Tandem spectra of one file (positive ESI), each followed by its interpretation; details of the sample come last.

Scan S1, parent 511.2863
116.0709:16.1 = C5H10NO2+|155.0815:14.2 = C7H11N2O2+|173.0921:21.1 = C7H13N2O3+|183.1492:100.0 = C10H19N2O+|211.1440:10.7 = C11H19N2O2+
213.1233:35.3 = C10H17N2O3+|214.1268:21.7|226.1186:41.3 = C10H16N3O3+|311.2076:47.7|339.2025:18.8 = C16H27N4O4+
368.2292:23.4 = C17H30N5O4+|383.2287:16.2 = C18H31N4O5+|396.2240:27.8 = C18H30N5O5+|511.2886:10.4 = C23H39N6O7+ (precursor)
What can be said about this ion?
Likely formula C23H38N6O7 ([M+H]+, ion C23H39N6O7+). Class: Polypeptides. RT = 140 s

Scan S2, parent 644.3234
86.0606:39.6 = C4H8NO+|86.0970:36.9 = C5H12N+|143.1179:16.4 = C7H15N2O+|171.1129:13.2 = C8H15N2O2+|187.0714:38.4 = C7H11N2O4+
189.0870:100.0 = C7H13N2O4+|227.1390:25.5 = C11H19N2O3+|255.1339:31.2 = C12H19N2O4+|286.1397:17.8 = C12H20N3O5+|318.1295:19.7 = C12H20N3O7+
343.1612:15.0|357.1769:14.7|428.2504:29.0|456.2454:32.1
Identity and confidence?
Likely formula C27H45N7O11 ([M+H]+, ion C27H46N7O11+). RT = 139 s

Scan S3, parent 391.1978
101.0714:2.4|116.0709:2.9|120.0810:6.0 = C8H10N+|127.0867:14.0 = C6H11N2O+|129.0660:3.7
155.0815:10.5 = C7H11N2O2+|166.0862:2.5|197.1286:2.5|217.1336:5.3 = C13H17N2O+|226.1187:5.5 = C10H16N3O3+
263.1390:100.0 = C14H19N2O3+|320.1604:7.6 = C16H22N3O4+ (loss of C3H5NO)|345.1920:2.2|391.1958:2.1 = C19H27N4O5+ (precursor)
Best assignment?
Likely formula C19H26N4O5 ([M+H]+, ion C19H27N4O5+). Class: Polypeptides. RT = 146 s.
Possible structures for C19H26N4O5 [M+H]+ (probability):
- 0.22 CC(N)C(=O)NCC(=O)N1CCCC1C(=O)NC(Cc1ccccc1)C(=O)O (in silico)
- 0.78 none of these

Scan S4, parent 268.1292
85.0653:4.8|95.0608:5.1 = C5H7N2+|110.0716:100.0 = C5H8N3+|112.0872:3.3 = C5H10N3+|135.0442:2.1
156.0768:65.1 = C6H10N3O2+|194.1289:2.6|222.1237:28.0 = C11H16N3O2+ (loss of CH2O2)|250.1189:2.3 = C12H16N3O3+ (loss of H2O)|268.1304:81.1 = C12H18N3O4+ (precursor)
What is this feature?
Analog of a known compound (CCC(=O)NC(Cc1c[nH]cn1)C(=O)O); mass difference +56.0262, +C3H4O. So [M+H]+ of C12H17N3O4. RT = 114 s

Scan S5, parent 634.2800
86.0606:63.7 = C4H8NO+|120.0810:42.2 = C8H10N+|143.0815:28.5 = C6H11N2O2+|171.0764:100.0 = C7H11N2O3+|188.1030:50.4 = C7H14N3O3+
189.0870:99.7 = C7H13N2O4+|203.1179:8.0 = C12H15N2O+|290.1497:20.8 = C15H20N3O3+|299.1348:8.1|318.1448:36.2 = C16H20N3O4+
336.1552:8.1 = C16H22N3O5+|418.2084:31.2|446.2034:44.1|506.2248:33.6 = C23H32N5O8+
Best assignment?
Likely formula C28H39N7O10 ([M+H]+, ion C28H40N7O10+). RT = 106 s

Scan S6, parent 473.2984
86.0970:55.6 = C5H12N+|98.0605:2.7|126.0551:2.6|132.1020:10.8 = C6H14NO2+|185.1649:7.3 = C10H21N2O+
189.0871:2.7|197.1285:4.4 = C10H17N2O2+|231.1703:100.0 = C11H23N2O3+|232.1737:2.3|243.1342:3.0
Best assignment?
Ion formula C22H41N4O7+; adduct and structure open. RT = 152 s

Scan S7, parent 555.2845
86.0607:3.7|86.0970:100.0 = C5H12N+|127.0868:2.6|136.0758:10.9 = C8H10NO+|155.0815:3.1
165.0547:5.9 = C9H9O3+|169.1336:4.0|182.0813:26.6 = C9H12NO3+|197.1286:27.3 = C10H17N2O2+|249.1600:3.1
261.1266:10.7|295.1653:53.2 = C15H23N2O4+
Best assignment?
Ion formula C26H43N4O7S+; adduct and structure open. Class: Polypeptides. RT = 122 s

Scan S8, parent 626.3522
127.0867:47.3 = C6H11N2O+|155.0815:55.2 = C7H11N2O2+|171.1128:21.4 = C8H15N2O2+|181.0971:24.5 = C9H13N2O2+|215.1390:93.3 = C10H19N2O3+
238.1185:42.5 = C11H16N3O3+|256.1291:20.8 = C11H18N3O4+|272.1604:35.6 = C12H22N3O4+|337.1870:16.2|384.2242:15.9
394.2085:19.9|412.2191:28.9 = C18H30N5O6+|470.2608:42.8 = C21H36N5O7+|626.3508:100.0 = C28H48N7O9+ (precursor)
Annotation?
Likely formula C28H47N7O9 ([M+H]+, ion C28H48N7O9+). RT = 145 s

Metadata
Mass spectrometer: Q Exactive
Preparation in this study: Culture extracts, PPL solid-phase extraction, with or without acidification to pH 2; Q Exactive DDA-MS/MS, native ESI with or without post-column iron addition.
Sample metadata: run type: medium control; medium: iron-supplemented medium; extract: PPL SPE, acidified to pH 2
Data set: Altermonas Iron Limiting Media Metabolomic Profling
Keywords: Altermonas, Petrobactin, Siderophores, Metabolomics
